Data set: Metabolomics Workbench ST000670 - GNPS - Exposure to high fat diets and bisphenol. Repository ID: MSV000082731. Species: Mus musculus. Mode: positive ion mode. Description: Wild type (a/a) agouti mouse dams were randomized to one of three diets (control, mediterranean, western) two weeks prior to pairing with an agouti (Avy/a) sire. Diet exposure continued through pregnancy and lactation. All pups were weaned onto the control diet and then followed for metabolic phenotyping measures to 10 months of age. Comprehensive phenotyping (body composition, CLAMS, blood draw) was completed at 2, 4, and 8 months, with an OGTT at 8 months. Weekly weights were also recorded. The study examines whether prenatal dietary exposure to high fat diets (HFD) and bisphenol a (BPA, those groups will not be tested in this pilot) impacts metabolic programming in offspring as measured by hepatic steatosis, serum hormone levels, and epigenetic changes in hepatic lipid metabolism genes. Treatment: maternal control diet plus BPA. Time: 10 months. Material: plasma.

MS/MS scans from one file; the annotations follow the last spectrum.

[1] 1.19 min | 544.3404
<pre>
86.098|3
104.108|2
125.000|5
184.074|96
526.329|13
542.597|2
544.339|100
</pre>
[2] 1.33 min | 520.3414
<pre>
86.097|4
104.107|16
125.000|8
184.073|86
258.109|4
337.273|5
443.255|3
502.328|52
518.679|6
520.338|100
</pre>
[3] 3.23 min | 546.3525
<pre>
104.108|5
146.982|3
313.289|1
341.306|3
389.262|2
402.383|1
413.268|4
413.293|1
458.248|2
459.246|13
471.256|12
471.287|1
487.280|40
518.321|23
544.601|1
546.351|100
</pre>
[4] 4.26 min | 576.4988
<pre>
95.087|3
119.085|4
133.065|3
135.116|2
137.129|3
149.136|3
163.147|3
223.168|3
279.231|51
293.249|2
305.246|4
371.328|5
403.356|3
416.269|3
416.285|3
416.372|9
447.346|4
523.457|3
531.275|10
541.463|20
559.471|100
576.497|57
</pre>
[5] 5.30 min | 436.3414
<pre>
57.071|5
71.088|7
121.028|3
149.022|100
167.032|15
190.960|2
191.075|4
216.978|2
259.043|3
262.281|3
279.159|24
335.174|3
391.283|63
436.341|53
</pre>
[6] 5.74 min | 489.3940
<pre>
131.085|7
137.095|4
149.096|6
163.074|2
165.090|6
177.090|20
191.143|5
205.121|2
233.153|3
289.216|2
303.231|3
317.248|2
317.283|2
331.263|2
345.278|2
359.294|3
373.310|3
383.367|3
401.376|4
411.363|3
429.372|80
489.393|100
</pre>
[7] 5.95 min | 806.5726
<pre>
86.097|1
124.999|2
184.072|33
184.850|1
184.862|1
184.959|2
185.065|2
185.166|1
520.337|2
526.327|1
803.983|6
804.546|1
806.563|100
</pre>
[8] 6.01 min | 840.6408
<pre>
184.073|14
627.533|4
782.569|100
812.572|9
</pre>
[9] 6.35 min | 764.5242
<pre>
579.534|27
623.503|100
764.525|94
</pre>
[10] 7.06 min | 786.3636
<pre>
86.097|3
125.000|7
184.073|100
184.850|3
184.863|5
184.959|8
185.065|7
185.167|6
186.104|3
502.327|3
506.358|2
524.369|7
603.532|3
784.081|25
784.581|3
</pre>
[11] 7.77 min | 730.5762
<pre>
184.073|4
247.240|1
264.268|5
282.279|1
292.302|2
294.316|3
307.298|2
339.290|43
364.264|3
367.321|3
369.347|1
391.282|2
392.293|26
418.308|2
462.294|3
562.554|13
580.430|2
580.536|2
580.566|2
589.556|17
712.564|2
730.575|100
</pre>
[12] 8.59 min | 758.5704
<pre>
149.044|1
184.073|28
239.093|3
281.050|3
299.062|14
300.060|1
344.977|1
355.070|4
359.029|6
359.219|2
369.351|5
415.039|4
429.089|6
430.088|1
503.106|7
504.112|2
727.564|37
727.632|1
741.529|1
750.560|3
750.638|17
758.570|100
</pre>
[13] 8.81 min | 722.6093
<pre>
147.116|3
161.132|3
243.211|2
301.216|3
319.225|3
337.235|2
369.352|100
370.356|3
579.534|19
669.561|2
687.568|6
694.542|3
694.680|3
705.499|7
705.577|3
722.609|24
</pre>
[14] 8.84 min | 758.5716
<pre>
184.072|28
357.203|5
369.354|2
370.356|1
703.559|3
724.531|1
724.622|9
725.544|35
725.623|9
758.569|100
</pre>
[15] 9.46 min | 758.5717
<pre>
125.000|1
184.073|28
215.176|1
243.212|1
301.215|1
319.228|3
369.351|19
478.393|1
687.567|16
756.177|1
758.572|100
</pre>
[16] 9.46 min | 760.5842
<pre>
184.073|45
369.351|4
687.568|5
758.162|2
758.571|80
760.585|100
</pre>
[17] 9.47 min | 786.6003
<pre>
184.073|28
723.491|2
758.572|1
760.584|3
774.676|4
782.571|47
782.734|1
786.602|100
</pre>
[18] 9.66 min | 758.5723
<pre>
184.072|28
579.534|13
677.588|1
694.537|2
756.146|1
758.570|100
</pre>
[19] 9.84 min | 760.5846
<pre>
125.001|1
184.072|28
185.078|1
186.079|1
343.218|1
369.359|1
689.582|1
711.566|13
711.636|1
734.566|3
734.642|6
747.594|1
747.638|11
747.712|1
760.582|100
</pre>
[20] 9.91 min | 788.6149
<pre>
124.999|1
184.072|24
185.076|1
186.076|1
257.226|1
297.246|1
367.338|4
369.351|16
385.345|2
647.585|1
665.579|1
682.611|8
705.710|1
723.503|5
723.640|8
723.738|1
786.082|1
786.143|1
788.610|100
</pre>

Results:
1 (544.3404): Lipid: LPC 20:4 (C28H50NO7P, [M+H]+).
Peaks:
125.000 C2H6O4P+
184.074 C5H15NO4P+
526.329 C28H49NO6P+
544.339 C28H51NO7P+ (precursor)
2 (520.3414): LPC 18:2, C26H50NO7P, [M+H]+; lysophosphatidylcholine by its class-specific fragments.
Peaks:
86.097 C5H12N+
104.107 C5H14NO+
125.000 C2H6O4P+
184.073 C5H15NO4P+
258.109 C8H21NO6P+
337.273 C21H37O3+
502.328 C26H49NO6P+
520.338 C26H51NO7P+ (precursor)
3 (546.3525): Ion C26H54NNaO7P+, likely [M+Na]+ of C26H54NO7P; structure open. Likely class: Glycerophospholipids.
Peaks:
104.108 C5H14NO+
146.982 C2H5NaO4P+
341.306 C21H41O3+
459.246 C21H41NaO7P+
487.280 C23H45NaO7P+
518.321 C24H50NNaO7P+
546.351 C26H54NNaO7P+ (precursor)
4 (576.4988): Ion C36H66NO4+, likely [M+NH4]+ of C36H62O4; structure open.
Peaks:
119.085 C9H11+
279.231 C18H31O2+
305.246 C20H33O2+
416.372 C24H50NO4+
541.463 C36H61O3+
559.471 C36H63O4+
576.497 C36H66NO4+ (precursor)
5 (436.3414): Ion C26H46NO4+, likely [M+NH4]+ of C26H42O4; structure open. Likely class: Benzene and substituted derivatives.
Peaks:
57.071 C4H9+
149.022 C8H5O3+
279.159 C16H23O4+
391.283 C24H39O4+
436.341 C26H46NO4+ (precursor)
6 (489.3940): The ion is C31H53O4+.
Peaks:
131.085 C10H11+
137.095 C9H13O+
149.096 C10H13O+
165.090 C10H13O2+
177.090 C11H13O2+
191.143 C13H19O+
233.153 C15H21O2+
401.376 C28H49O+
429.372 C29H49O2+
489.393 C31H53O4+ (precursor)
7 (806.5726): Lipid: PC 38:6 (C46H80NO8P, [M+H]+).
Peaks:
124.999 C2H6O4P+
184.072 C5H15NO4P+
520.337 C26H51NO7P+
806.563 C46H81NO8P+ (precursor)
8 (840.6408): Unknown.
9 (764.5242): The ion is C43H75NO8P+. Likely class: Glycerophospholipids.
Peaks:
579.534 C37H71O4+
623.503 C41H67O4+
764.525 C43H75NO8P+ (precursor)
10 (786.3636): No confident match or formula.
11 (730.5762): The ion is C41H81NO7P+. Likely class: Glycerophospholipids.
Peaks:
184.073 C5H15NO4P+
264.268 C18H34N+
292.302 C20H38N+
294.316 C20H40N+
307.298 C21H39O+
339.290 C21H39O3+
364.264 C25H34NO+
367.321 C23H43O3+
562.554 C37H72NO2+
580.566 C37H74NO3+
589.556 C39H73O3+
712.564 C41H79NO6P+
730.575 C41H81NO7P+ (precursor)
12 (758.5704): Fragments are those of a phosphatidylcholine. Mass fits PC 34:2, C42H80NO8P, as [M+H]+.
Peaks:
184.073 C5H15NO4P+
369.351 C27H45+
758.570 C42H81NO8P+ (precursor)
13 (722.6093): Lipid CE 20:4;O2 (C47H76O4, [M+NH4]+); chains and positions are not fixed.
Peaks:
369.352 C27H45+
579.534 C37H71O4+
687.568 C47H75O3+
722.609 C47H80NO4+ (precursor)
14 (758.5716): [M+H]+ of PC 34:2, C42H80NO8P (rule-based lipid annotation).
Peaks:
184.072 C5H15NO4P+
369.354 C27H45+
703.559 C40H80O7P+
758.569 C42H81NO8P+ (precursor)
15 (758.5717): PC 34:2, C42H80NO8P, [M+H]+; phosphatidylcholine by its class-specific fragments.
Peaks:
184.073 C5H15NO4P+
319.228 C20H31O3+
369.351 C27H45+
687.567 C40H80O6P+
758.572 C42H81NO8P+ (precursor)
16 (760.5842): Fragments are those of a phosphatidylcholine. Mass fits PC 34:1, C42H82NO8P, as [M+H]+.
Peaks:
184.073 C5H15NO4P+
369.351 C27H45+
687.568 C40H80O6P+
760.585 C42H83NO8P+ (precursor)
17 (786.6003): PC 36:2, C44H84NO8P, [M+H]+; phosphatidylcholine by its class-specific fragments.
Peaks:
184.073 C5H15NO4P+
760.584 C42H83NO8P+
786.602 C44H85NO8P+ (precursor)
18 (758.5723): [M+H]+ of PC 34:2, C42H80NO8P (rule-based lipid annotation).
Peaks:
184.072 C5H15NO4P+
579.534 C37H71O4+
694.537 C37H77NO8P+
758.570 C42H81NO8P+ (precursor)
19 (760.5846): phosphatidylcholine; PC 34:1; C42H82NO8P; [M+H]+. Sum composition; the individual chains are not resolved.
Peaks:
184.072 C5H15NO4P+
689.582 C40H82O6P+
734.566 C40H81NO8P+
760.582 C42H83NO8P+ (precursor)
20 (788.6149): PC 36:1, C44H86NO8P, [M+H]+; phosphatidylcholine by its class-specific fragments.
Peaks:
184.072 C5H15NO4P+
367.338 C27H43+
369.351 C27H45+
385.345 C27H45O+
788.610 C44H87NO8P+ (precursor)
